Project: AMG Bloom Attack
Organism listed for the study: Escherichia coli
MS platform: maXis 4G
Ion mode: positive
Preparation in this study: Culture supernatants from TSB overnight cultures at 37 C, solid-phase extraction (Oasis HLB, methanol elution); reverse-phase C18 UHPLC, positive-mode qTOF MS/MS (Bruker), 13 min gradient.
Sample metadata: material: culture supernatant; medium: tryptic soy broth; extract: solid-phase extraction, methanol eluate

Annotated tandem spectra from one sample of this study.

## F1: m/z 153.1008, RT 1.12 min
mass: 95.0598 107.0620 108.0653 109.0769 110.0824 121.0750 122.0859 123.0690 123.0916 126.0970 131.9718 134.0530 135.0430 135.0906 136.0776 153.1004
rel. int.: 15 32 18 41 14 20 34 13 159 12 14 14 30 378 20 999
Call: Fragment formulas: 135.0906 C8H11N2+, 123.0916 C7H11N2+, 121.0750 C7H9N2+, 109.0769 C6H9N2+, 95.0598 C5H7N2+. Likely formula C8H12N2O ([M+H]+, ion C8H13N2O+). (p = 0.94).
Chance of each structure for C8H12N2O [M+H]+: 2-(3,6-dimethylpyrazin-2-yl)ethanol, Cc1cnc(C)c(CCO)n1: 0.30; 2-(5,6-dimethylpyrazin-2-yl)ethanol, Cc1ncc(CCO)nc1C: 0.07; Cc1cnc(CCO)c(C)n1 (in silico): 0.06; something else: 0.57

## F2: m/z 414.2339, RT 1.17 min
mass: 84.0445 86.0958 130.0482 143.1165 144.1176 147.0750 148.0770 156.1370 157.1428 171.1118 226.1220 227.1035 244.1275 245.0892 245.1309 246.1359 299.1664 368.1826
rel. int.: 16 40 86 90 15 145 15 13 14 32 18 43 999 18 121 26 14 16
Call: Peaks explained: 244.1275 C10H18N3O4+, 227.1035 C10H15N2O4+, 143.1165 C7H15N2O+, 86.0958 C5H12N+. Likely formula C18H31N5O6 ([M+H]+, ion C18H32N5O6+). Likely class: Polypeptides. (p = 0.98).
Chance of each structure for C18H31N5O6 [M+H]+: CCC(C)C(NC(=O)CN)C(=O)N1CCCC1C(=O)NC(CCC(N)=O)C(=O)O (in silico): 0.11; CC(C)CC(NC(=O)CN)C(=O)N1CCCC1C(=O)NC(CCC(N)=O)C(=O)O (in silico): 0.05; something else: 0.84

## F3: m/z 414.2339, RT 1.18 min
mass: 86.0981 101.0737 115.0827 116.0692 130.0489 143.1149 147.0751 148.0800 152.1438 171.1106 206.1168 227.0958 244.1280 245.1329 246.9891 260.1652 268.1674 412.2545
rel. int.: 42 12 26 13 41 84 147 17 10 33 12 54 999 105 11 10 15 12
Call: Fragment formulas: 244.1280 C10H18N3O4+, 227.0958 C5H15N4O6+, 147.0751 C5H11N2O3+, 130.0489 C5H8NO3+. Likely formula C18H31N5O6 ([M+H]+, ion C18H32N5O6+). Likely class: Polypeptides. (p = 0.97).
Chance of each structure for C18H31N5O6 [M+H]+: CCC(C)C(NC(=O)CN)C(=O)N1CCCC1C(=O)NC(CCC(N)=O)C(=O)O (in silico): 0.11; CC(C)CC(NC(=O)CN)C(=O)N1CCCC1C(=O)NC(CCC(N)=O)C(=O)O (in silico): 0.05; something else: 0.84

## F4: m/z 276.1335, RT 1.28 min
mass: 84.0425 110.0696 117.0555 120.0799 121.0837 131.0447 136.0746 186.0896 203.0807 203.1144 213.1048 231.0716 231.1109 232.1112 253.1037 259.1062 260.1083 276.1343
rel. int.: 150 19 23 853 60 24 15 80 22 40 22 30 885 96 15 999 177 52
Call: Fragments: 259.1062 C14H15N2O3+, 231.1109 C13H15N2O2+. The ion is C14H18N3O3+. Likely class: Carboxylic acids and derivatives. (p = 1.00).
Chance of each structure for C14H17N3O3 [M+H]+: Cyclo(S-Phe-S-Gln), NC(=O)CCC1NC(=O)C(Cc2ccccc2)NC1=O: 0.30; something else: 0.70

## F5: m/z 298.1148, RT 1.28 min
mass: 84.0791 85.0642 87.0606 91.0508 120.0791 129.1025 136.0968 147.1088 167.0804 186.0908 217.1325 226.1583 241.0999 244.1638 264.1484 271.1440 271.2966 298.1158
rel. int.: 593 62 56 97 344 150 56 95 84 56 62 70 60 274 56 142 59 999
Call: The ion is C14H17N3NaO3+. Likely class: Carboxylic acids and derivatives. This ion alone may not settle the call. (p = 0.94)

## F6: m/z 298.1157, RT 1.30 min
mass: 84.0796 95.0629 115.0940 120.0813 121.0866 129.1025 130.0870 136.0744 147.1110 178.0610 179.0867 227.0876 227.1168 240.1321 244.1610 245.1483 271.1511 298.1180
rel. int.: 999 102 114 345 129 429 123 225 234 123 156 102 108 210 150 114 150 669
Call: The ion is C14H17N3NaO3+. Likely class: Carboxylic acids and derivatives. This ion alone may not settle the call. (p = 0.98)

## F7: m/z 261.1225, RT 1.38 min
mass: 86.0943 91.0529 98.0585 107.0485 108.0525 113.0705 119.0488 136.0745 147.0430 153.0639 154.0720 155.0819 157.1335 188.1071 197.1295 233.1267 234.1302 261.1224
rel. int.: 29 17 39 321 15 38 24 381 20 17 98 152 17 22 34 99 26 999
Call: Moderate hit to cyclo(tyrosyl-prolyl), O=C1C(Cc2ccc(O)cc2)N=C(O)C2CCCN12; C14H16N2O3 as [M+H]+. The formula is firmer than the structure. (Organic acids and derivatives / Carboxylic acids and derivatives)

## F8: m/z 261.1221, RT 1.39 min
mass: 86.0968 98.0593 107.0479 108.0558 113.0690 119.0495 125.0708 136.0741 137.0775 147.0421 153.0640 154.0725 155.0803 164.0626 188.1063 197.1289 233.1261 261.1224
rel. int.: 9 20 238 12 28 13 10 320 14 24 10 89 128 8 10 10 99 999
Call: Assigned ions: 233.1261 C13H17N2O2+, 155.0803 C7H11N2O2+, 136.0741 C8H10NO+, 107.0479 C7H7O+. [M+H]+ of C14H16N2O3. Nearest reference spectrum cyclo(tyrosyl-prolyl), O=C1C(Cc2ccc(O)cc2)N=C(O)C2CCCN12; the fit is partial, so an isomer is as likely. Class: Organic acids and derivatives > Carboxylic acids and derivatives.

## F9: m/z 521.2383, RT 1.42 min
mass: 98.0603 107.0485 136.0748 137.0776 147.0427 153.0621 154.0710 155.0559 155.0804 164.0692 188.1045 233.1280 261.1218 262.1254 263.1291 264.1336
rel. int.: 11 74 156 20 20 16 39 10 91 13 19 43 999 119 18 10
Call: Peaks explained: 261.1218 C14H17N2O3+, 136.0748 C8H10NO+. The ion is C28H33N4O6+. Likely class: Carboxylic acids and derivatives. (p = 1.00)

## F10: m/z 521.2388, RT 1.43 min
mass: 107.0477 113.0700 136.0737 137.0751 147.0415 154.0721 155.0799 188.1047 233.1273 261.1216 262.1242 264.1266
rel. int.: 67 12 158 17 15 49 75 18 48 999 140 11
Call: Fragments: 261.1216 C14H17N2O3+, 155.0799 C7H11N2O2+. The ion is C28H33N4O6+. (p = 1.00)

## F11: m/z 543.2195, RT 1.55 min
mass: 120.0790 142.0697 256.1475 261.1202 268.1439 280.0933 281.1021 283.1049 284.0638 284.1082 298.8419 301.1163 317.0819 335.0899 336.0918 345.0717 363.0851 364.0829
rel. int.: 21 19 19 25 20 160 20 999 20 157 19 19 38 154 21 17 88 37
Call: The ion is C28H32N4NaO6+. Likely class: Carboxylic acids and derivatives. (p = 0.98)

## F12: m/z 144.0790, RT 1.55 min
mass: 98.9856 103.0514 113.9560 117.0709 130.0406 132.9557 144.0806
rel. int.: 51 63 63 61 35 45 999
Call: Unassigned.

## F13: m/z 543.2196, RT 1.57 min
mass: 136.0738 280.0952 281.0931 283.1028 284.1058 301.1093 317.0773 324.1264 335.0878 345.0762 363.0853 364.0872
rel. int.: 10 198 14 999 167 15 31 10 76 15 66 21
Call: The ion is C28H32N4NaO6+. Likely class: Carboxylic acids and derivatives. (p = 0.98)

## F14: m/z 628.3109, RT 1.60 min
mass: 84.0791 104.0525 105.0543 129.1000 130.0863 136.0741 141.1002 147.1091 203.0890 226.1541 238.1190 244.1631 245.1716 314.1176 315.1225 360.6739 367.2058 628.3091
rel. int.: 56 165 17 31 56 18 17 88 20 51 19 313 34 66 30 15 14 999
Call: Assigned ions: 226.1541 C11H20N3O2+, 130.0863 C6H12NO2+, 104.0525 C4H10NS+, 84.0791 C5H10N+. Likely formula C27H45N7O8S ([M+H]+, ion C27H46N7O8S+). (p = 0.93).
Chance of each structure for C27H45N7O8S [M+H]+: CSCCC(NC(=O)C(C)NC(=O)C1CCC(=O)N1)C(=O)NC(C)C(=O)N1CCCC1C(=O)NC(CCCCN)C(=O)O (in silico): 0.20; something else: 0.80

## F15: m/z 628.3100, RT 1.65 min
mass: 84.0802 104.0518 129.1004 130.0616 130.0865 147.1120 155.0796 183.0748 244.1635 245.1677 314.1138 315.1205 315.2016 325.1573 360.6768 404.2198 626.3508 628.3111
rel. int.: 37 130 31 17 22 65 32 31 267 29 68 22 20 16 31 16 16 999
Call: Main product ions: 147.1120 C6H15N2O2+, 104.0518 C4H10NS+, 84.0802 C5H10N+. Likely formula C27H45N7O8S ([M+H]+, ion C27H46N7O8S+). Likely class: Polypeptides. (p = 0.92).
Chance of each structure for C27H45N7O8S [M+H]+: CSCCC(NC(=O)C(C)NC(=O)C1CCC(=O)N1)C(=O)NC(C)C(=O)N1CCCC1C(=O)NC(CCCCN)C(=O)O (in silico): 0.20; something else: 0.80

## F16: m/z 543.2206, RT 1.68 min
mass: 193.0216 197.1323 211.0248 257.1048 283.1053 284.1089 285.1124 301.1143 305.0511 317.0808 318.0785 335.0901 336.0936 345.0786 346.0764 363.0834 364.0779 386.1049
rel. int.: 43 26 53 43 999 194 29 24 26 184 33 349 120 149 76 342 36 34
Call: The ion is C28H32N4NaO6+. Likely class: Carboxylic acids and derivatives. (p = 0.98)

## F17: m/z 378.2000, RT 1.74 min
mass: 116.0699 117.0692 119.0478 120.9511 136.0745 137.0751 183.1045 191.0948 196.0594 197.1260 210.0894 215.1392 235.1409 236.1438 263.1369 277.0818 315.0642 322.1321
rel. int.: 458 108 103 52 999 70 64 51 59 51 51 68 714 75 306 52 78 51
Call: Likely formula C19H27N3O5 ([M+H]+, ion C19H28N3O5+). Likely class: Carboxylic acids and derivatives. (p = 0.94).
Chance of each structure for C19H27N3O5 [M+H]+: Tyr-Val-Pro, CC(C)C(NC(=O)C(N)Cc1ccc(O)cc1)C(=O)N1CCCC1C(=O)O: 0.14; Val-Tyr-Pro, CC(C)C(N)C(=O)NC(Cc1ccc(O)cc1)C(=O)N1CCCC1C(=O)O: 0.07; something else: 0.79

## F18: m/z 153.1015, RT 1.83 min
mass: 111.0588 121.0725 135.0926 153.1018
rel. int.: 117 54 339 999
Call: Likely formula C8H12N2O ([M+H]+, ion C8H13N2O+). (p = 0.91).
Chance of each structure for C8H12N2O [M+H]+: 2-ethyl-1,4,5,6-tetrahydrocyclopenta[d]imidazol-4-ol, CCc1nc2c([nH]1)CCC2O: 0.15; 5,6,7,8-tetrahydro-4H-pyrazolo[1,5-a]azepin-4-ol, OC1CCCCn2nccc21: 0.07; (2,5-dimethyl-6-methylidene-1H-pyrazin-3-yl)methanol, C=C1NC(C)=C(CO)N=C1C: 0.05; something else: 0.73

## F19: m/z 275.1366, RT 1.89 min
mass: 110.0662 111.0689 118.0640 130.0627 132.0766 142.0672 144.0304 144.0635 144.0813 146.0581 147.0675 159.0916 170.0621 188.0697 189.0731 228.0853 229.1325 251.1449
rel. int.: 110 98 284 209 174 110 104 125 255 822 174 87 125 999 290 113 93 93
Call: Fragment formulas: 188.0697 C11H10NO2+, 146.0581 C9H8NO+. Best ion formula, uncertain: C15H19N2O3+. (p = 0.58).
Chance of each structure for C15H18N2O3 [M+H]+: 3-(1H-indol-3-yl)-2-(2-methylpropanamido)propanoic acid, CC(C)C(=O)NC(Cc1c[nH]c2ccccc12)C(=O)O: 0.29; C4:0 N-Acyl Tryptophan, CCCC(=O)NC(Cc1c[nH]c2ccccc12)C(=O)O (in silico): 0.05; something else: 0.66

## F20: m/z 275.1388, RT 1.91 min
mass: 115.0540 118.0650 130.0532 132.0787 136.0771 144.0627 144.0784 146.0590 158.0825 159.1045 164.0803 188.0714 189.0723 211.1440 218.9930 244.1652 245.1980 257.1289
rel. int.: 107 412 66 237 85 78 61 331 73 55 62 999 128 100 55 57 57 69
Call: Assigned ions: 188.0714 C11H10NO2+, 146.0590 C9H8NO+, 118.0650 C8H8N+, 115.0540 C9H7+. Likely formula C15H18N2O3 ([M+H]+, ion C15H19N2O3+). (p = 0.99).
Chance of each structure for C15H18N2O3 [M+H]+: 3-(1H-indol-3-yl)-2-(2-methylpropanamido)propanoic acid, CC(C)C(=O)NC(Cc1c[nH]c2ccccc12)C(=O)O: 0.10; something else: 0.90

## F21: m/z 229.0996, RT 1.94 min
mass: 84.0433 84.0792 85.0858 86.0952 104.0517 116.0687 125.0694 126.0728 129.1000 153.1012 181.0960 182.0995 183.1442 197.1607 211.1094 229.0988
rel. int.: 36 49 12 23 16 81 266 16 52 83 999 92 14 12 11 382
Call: Fragment formulas: 181.0960 C9H13N2O2+, 153.1012 C8H13N2O+, 125.0694 C6H9N2O+, 116.0687 C5H10NO2+, 84.0792 C5H10N+. Likely formula C10H16N2O2S ([M+H]+, ion C10H17N2O2S+). Likely class: Carboxylic acids and derivatives. (p = 0.97).
Chance of each structure for C10H16N2O2S [M+H]+: cyclo(methionylpropyl), CSCCC1NC(=O)C2CCCN2C1=O: 0.47; something else: 0.53

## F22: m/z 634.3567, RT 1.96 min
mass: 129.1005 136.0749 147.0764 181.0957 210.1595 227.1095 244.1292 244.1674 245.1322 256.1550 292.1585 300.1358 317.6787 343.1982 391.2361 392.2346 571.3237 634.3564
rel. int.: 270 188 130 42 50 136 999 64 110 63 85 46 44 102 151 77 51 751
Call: Assigned ions: 571.3237 C29H43N6O6+, 292.1585 C10H22N5O5+, 147.0764 C5H11N2O3+, 136.0749 C8H10NO+. Likely formula C30H47N7O8 ([M+H]+, ion C30H48N7O8+). Likely class: Carboxylic acids and derivatives. (p = 0.92).
Chance of each structure for C30H47N7O8 [M+H]+: CC(C)C(NC(=O)C(CCCCN)NC(=O)C(N)Cc1ccc(O)cc1)C(=O)N1CCCC1C(=O)NC(CCC(N)=O)C(=O)O (in silico): 0.21; CC(C)C(NC(=O)C(Cc1ccc(O)cc1)NC(=O)C(N)CCCCN)C(=O)N1CCCC1C(=O)NC(CCC(N)=O)C(=O)O (in silico): 0.04; something else: 0.75

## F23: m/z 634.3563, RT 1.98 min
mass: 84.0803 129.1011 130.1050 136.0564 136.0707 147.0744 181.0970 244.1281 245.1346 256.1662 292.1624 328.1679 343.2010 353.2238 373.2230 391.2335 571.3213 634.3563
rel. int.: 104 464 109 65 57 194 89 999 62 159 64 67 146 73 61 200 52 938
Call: Fragments: 343.2010 C20H27N2O3+, 256.1662 C12H22N3O3+, 129.1011 C6H13N2O+. Likely formula C30H47N7O8 ([M+H]+, ion C30H48N7O8+). Likely class: Carboxylic acids and derivatives. (p = 0.95).
Chance of each structure for C30H47N7O8 [M+H]+: CC(C)C(NC(=O)C(CCCCN)NC(=O)C(N)Cc1ccc(O)cc1)C(=O)N1CCCC1C(=O)NC(CCC(N)=O)C(=O)O (in silico): 0.21; CC(C)C(NC(=O)C(Cc1ccc(O)cc1)NC(=O)C(N)CCCCN)C(=O)N1CCCC1C(=O)NC(CCC(N)=O)C(=O)O (in silico): 0.04; something else: 0.75

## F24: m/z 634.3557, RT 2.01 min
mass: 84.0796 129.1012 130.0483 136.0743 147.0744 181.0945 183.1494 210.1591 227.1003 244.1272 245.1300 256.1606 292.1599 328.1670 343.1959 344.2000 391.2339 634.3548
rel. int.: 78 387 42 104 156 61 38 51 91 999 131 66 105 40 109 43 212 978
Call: Assigned ions: 292.1599 C10H22N5O5+, 256.1606 C7H22N5O5+, 210.1591 C11H20N3O+, 136.0743 C8H10NO+, 129.1012 C6H13N2O+, 84.0796 C5H10N+. Likely formula C30H47N7O8 ([M+H]+, ion C30H48N7O8+). Likely class: Carboxylic acids and derivatives. (p = 0.97).
Chance of each structure for C30H47N7O8 [M+H]+: CC(C)C(NC(=O)C(CCCCN)NC(=O)C(N)Cc1ccc(O)cc1)C(=O)N1CCCC1C(=O)NC(CCC(N)=O)C(=O)O (in silico): 0.21; CC(C)C(NC(=O)C(Cc1ccc(O)cc1)NC(=O)C(N)CCCCN)C(=O)N1CCCC1C(=O)NC(CCC(N)=O)C(=O)O (in silico): 0.04; something else: 0.75

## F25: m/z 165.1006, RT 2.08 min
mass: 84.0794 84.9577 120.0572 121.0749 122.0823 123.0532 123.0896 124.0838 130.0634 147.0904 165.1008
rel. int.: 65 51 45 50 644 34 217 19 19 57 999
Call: Assigned ions: 147.0904 C9H11N2+, 121.0749 C7H9N2+, 84.0794 C5H10N+. Likely formula C9H12N2O ([M+H]+, ion C9H13N2O+). Likely class: Diazines. (p = 0.97)

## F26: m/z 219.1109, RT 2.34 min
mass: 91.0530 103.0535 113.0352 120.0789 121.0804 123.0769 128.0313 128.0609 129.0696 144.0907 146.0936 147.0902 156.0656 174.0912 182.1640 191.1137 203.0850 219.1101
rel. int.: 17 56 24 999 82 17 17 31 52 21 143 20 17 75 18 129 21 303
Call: Peaks explained: 174.0912 C11H12NO+, 129.0696 C10H9+, 120.0789 C8H10N+, 103.0535 C8H7+. Likely formula C12H14N2O2 ([M+H]+, ion C12H15N2O2+). (p = 0.98).
Chance of each structure for C12H14N2O2 [M+H]+: Cyclo(L-Phe-Ala), CC1NC(=O)C(Cc2ccccc2)NC1=O: 0.45; something else: 0.55

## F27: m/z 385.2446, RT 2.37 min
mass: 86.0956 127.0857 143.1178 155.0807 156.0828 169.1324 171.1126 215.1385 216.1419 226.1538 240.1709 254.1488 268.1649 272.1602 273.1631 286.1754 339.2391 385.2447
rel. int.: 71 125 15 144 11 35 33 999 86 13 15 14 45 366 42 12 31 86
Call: Peaks explained: 272.1602 C12H22N3O4+, 215.1385 C10H19N2O3+, 155.0807 C7H11N2O2+, 127.0857 C6H11N2O+. Likely formula C18H32N4O5 ([M+H]+, ion C18H33N4O5+). Likely class: Polypeptides. (p = 0.99).
Chance of each structure for C18H32N4O5 [M+H]+: CCC(C)C(N)C(=O)NCC(=O)N1CCCC1C(=O)NC(C(=O)O)C(C)C (in silico): 0.11; CC(C)CC(N)C(=O)NCC(=O)N1CCCC1C(=O)NC(C(=O)O)C(C)C (in silico): 0.11; something else: 0.78

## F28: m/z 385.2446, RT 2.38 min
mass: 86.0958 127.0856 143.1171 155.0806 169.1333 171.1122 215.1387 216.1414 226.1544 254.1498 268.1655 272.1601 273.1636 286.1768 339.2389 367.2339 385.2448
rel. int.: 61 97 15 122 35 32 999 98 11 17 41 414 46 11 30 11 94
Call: Fragment formulas: 272.1601 C12H22N3O4+, 215.1387 C10H19N2O3+, 155.0806 C7H11N2O2+, 127.0856 C6H11N2O+. Likely formula C18H32N4O5 ([M+H]+, ion C18H33N4O5+). Likely class: Polypeptides. (p = 0.99).
Chance of each structure for C18H32N4O5 [M+H]+: CCC(C)C(N)C(=O)NCC(=O)N1CCCC1C(=O)NC(C(=O)O)C(C)C (in silico): 0.11; CC(C)CC(N)C(=O)NCC(=O)N1CCCC1C(=O)NC(C(=O)O)C(C)C (in silico): 0.11; something else: 0.78

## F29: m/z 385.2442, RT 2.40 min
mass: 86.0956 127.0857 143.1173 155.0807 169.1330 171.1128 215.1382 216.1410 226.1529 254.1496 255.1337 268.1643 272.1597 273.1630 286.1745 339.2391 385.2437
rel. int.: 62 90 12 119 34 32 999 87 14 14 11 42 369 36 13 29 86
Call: Fragments: 272.1597 C12H22N3O4+, 215.1382 C10H19N2O3+. Likely formula C18H32N4O5 ([M+H]+, ion C18H33N4O5+). Likely class: Polypeptides. (p = 1.00).
Chance of each structure for C18H32N4O5 [M+H]+: CCC(C)C(N)C(=O)NCC(=O)N1CCCC1C(=O)NC(C(=O)O)C(C)C (in silico): 0.11; CC(C)CC(N)C(=O)NCC(=O)N1CCCC1C(=O)NC(C(=O)O)C(C)C (in silico): 0.11; something else: 0.78
